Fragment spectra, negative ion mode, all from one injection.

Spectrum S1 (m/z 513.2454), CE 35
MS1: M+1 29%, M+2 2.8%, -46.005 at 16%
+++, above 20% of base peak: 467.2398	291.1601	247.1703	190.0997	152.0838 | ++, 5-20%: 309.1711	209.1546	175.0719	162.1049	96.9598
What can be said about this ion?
Fragment formulas: 467.2398 C23H35N2O8-, 291.1601 C17H23O4-, 247.1703 C16H23O2-, 175.0719 C6H11N2O4-. Tentative composition C24H37N2O10-. Estimated probability 0.51. Eluted at 9.5 min.

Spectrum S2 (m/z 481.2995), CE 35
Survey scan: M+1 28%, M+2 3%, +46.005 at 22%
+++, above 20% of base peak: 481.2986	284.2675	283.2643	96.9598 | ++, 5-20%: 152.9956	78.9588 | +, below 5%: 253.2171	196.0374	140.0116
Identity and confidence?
Peaks explained: 283.2643 C18H35O2-, 96.9598 HO4S-. Likely formula C27H46O5S ([M-H]-, ion C27H45O5S-). Likely class: Steroids and steroid derivatives. Estimated probability 0.98. Eluted at 9.7 min.
Chance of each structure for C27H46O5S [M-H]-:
larsucosterol, CC(CCCC(C)(C)O)C1CCC2C3CC=C4CC(OS(=O)(=O)O)CCC4(C)C3CCC12C 45%
CC(C)CCCC(C)C1CCC2C3CC4OC45CC(OS(=O)(=O)O)CCC5(C)C3CCC12C 7%
hydroxycholesterol 3-sulfate, CC(C)C(O)CCC(C)C1CCC2C3CC=C4CC(OS(=O)(=O)O)CCC4(C)C3CCC12C 5%
hydroxycholesterol 24-sulfate, CC(C)C(CCC(C)C1CCC2C3CC=C4CC(O)CCC4(C)C3CCC12C)OS(=O)(=O)O 4%
CC(C)CCCC(C)C1CCC2C3C(O)C=C4CC(OS(=O)(=O)O)CCC4(C)C3CCC12C 4%
other 35%

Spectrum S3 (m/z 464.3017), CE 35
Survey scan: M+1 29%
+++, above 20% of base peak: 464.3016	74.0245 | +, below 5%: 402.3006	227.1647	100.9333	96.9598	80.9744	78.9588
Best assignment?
Peaks explained: 402.3006 C25H40NO3-, 74.0245 C2H4NO2-. glycocholic acid, CC(CCC(=O)NCC(=O)O)C1CCC2C3C(O)CC4CC(O)CCC4(C)C3CC(O)C12C or a close isomer (C26H43NO6, [M-H]-). Likely class: Steroids and steroid derivatives. Estimated probability 0.93. Eluted at 9.9 min.
Chance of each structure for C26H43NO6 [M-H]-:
glycocholic acid, CC(CCC(=O)NCC(=O)O)C1CCC2C3C(O)CC4CC(O)CCC4(C)C3CC(O)C12C 28%
glycohyocholic acid, CC(CCC(=O)NCC(=O)O)C1CCC2C3C(O)C(O)C4CC(O)CCC4(C)C3CCC12C 9%
CC(CCC(=O)NCC(=O)O)C1CCC2C3CC(O)C4CC(O)CCC4(C)C3CC(O)C12C 7%
CC(CCC(=O)NCC(=O)O)C1CCC2C3(O)CCC4CC(O)CCC4(C)C3CC(O)C12C 6%
CC(CCC(=O)NCC(=O)O)C1CCC2C3CC(O)C4(O)CC(O)CCC4(C)C3CCC12C 5%
other 45%

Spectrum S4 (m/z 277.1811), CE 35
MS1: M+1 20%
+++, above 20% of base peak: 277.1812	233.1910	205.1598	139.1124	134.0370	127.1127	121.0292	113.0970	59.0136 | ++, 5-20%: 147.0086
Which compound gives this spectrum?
Assigned ions: 233.1910 C16H25O-, 205.1598 C14H21O-, 127.1127 C8H15O-, 121.0292 C7H5O2-, 113.0970 C7H13O-, 59.0136 C2H3O2-. Ion formula C17H25O3-; adduct and structure open. Likely class: Fatty Acyls. Estimated probability 0.99. Eluted at 10.1 min.

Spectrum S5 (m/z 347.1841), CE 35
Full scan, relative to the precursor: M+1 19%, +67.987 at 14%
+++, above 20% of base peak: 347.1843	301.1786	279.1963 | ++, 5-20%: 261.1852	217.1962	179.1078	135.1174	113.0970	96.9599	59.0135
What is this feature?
Ion formula C18H28NaO5-; adduct and structure open. This ion alone may not settle the call. Estimated probability 0.98. Eluted at 10.1 min.

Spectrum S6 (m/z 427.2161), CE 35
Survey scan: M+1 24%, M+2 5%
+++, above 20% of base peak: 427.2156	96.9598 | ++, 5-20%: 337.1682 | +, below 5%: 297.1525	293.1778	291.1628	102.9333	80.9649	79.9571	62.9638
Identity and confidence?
Peaks explained: 337.1682 C15H29O6S-, 297.1525 C16H25O3S-, 293.1778 C14H29O4S-, 291.1628 C14H27O4S-, 96.9598 HO4S-, 80.9649 HO3S-. Likely formula C22H36O6S ([M-H]-, ion C22H35O6S-). Estimated probability 0.81. Eluted at 10.2 min.
Chance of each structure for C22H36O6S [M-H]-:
CC1(C2CCC3C2(C)CCC2C(C)(C)C(OS(=O)(=O)O)CCC23C)CCC(=O)O1 12%
C=C1CCC2C(C)(COC(C)=O)CCCC2(C)C1CCC(C)=CCOS(=O)(=O)O (in silico) 4%
other 84%

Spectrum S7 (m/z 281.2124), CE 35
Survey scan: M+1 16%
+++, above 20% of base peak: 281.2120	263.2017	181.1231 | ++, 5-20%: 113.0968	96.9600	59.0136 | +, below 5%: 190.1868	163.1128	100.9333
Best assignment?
Peaks explained: 263.2017 C17H27O2-, 181.1231 C11H17O2-. Ion formula C17H29O3-; adduct and structure open. Likely class: Fatty Acyls. Estimated probability 1.00. Eluted at 10.3 min.

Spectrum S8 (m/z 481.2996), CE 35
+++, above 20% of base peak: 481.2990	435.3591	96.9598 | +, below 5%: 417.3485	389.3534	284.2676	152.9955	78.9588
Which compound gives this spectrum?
Likely formula C27H46O5S ([M-H]-, ion C27H45O5S-). Likely class: Steroids and steroid derivatives. Estimated probability 0.97. Eluted at 10.5 min.
Chance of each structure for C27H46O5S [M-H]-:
larsucosterol, CC(CCCC(C)(C)O)C1CCC2C3CC=C4CC(OS(=O)(=O)O)CCC4(C)C3CCC12C 45%
CC(C)CCCC(C)C1CCC2C3CC4OC45CC(OS(=O)(=O)O)CCC5(C)C3CCC12C 7%
hydroxycholesterol 3-sulfate, CC(C)C(O)CCC(C)C1CCC2C3CC=C4CC(OS(=O)(=O)O)CCC4(C)C3CCC12C 5%
hydroxycholesterol 24-sulfate, CC(C)C(CCC(C)C1CCC2C3CC=C4CC(O)CCC4(C)C3CCC12C)OS(=O)(=O)O 4%
CC(C)CCCC(C)C1CCC2C3C(O)C=C4CC(OS(=O)(=O)O)CCC4(C)C3CCC12C 4%
other 35%

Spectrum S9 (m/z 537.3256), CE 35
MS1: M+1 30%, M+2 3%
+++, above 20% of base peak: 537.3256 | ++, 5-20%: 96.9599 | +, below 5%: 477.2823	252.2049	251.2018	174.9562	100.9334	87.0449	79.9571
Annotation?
Main product ions: 251.2018 C16H27O2-, 96.9599 HO4S-, 87.0449 C4H7O2-. Likely formula C30H50O6S ([M-H]-, ion C30H49O6S-). Estimated probability 0.92. Eluted at 10.5 min.
Chance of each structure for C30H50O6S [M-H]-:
CC(C)=CC(O)CC(C)C1CCC2(C)C3CCC4C(C)(CO)C(OS(=O)(=O)O)CCC45CC35CCC12C 13%
other 87%

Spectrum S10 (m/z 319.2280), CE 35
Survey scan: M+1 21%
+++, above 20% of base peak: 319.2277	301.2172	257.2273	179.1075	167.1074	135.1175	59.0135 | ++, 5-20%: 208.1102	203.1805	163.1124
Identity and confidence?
Fragments: 301.2172 C20H29O2-, 179.1075 C11H15O2-, 167.1074 C10H15O2-, 59.0135 C2H3O2-. Ion formula C20H31O3-; adduct and structure open. Likely class: Fatty Acyls. Estimated probability 1.00. Eluted at 10.6 min.

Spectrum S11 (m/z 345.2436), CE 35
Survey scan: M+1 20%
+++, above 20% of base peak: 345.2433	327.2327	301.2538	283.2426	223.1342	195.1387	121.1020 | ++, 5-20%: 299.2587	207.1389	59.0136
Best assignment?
Assigned ions: 327.2327 C22H31O2-, 301.2538 C21H33O-. Ion formula C22H33O3-; adduct and structure open. Estimated probability 0.98. Eluted at 10.7 min.

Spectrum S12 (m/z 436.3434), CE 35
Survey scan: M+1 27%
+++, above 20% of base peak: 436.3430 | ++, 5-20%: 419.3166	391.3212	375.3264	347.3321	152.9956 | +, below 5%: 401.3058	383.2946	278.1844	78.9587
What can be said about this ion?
Main product ions: 419.3166 C26H43O4-, 401.3058 C26H41O3-, 391.3212 C25H43O3-, 383.2946 C26H39O2-, 375.3264 C25H43O2-, 347.3321 C24H43O-. Ion formula C26H46NO4-; adduct and structure open. Estimated probability 0.95. Eluted at 10.8 min.

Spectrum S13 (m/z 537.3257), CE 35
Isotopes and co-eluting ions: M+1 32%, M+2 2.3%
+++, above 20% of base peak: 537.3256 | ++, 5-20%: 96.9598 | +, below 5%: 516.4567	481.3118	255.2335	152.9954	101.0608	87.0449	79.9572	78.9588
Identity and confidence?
Peaks explained: 101.0608 C5H9O2-, 96.9598 HO4S-, 87.0449 C4H7O2-. Likely formula C30H50O6S ([M-H]-, ion C30H49O6S-). Estimated probability 0.94. Eluted at 11.0 min.
Chance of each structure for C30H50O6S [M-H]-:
CC(C)=CC(O)CC(C)C1CCC2(C)C3CCC4C(C)(CO)C(OS(=O)(=O)O)CCC45CC35CCC12C 12%
other 88%

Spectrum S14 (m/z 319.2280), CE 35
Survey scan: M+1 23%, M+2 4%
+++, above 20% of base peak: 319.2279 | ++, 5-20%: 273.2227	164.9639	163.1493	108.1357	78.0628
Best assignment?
Fragments: 273.2227 C19H29O-, 163.1493 C12H19-. Ion formula C20H31O3-; adduct and structure open. Estimated probability 0.99. Eluted at 11.3 min.

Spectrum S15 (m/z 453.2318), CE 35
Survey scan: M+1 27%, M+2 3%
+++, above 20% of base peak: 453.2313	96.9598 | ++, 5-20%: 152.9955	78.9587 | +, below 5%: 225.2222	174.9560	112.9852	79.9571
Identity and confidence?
Ion formula C24H37O6S-; adduct and structure open. This ion alone may not settle the call. Estimated probability 0.97. Eluted at 11.7 min.

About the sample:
Species: Homo sapiens
Instrument: Thermo Fusion Tribrid Orbitrap
Material: colon biopsy
Treatment: before FMT-AID
Clinical group: ulcerative colitis
This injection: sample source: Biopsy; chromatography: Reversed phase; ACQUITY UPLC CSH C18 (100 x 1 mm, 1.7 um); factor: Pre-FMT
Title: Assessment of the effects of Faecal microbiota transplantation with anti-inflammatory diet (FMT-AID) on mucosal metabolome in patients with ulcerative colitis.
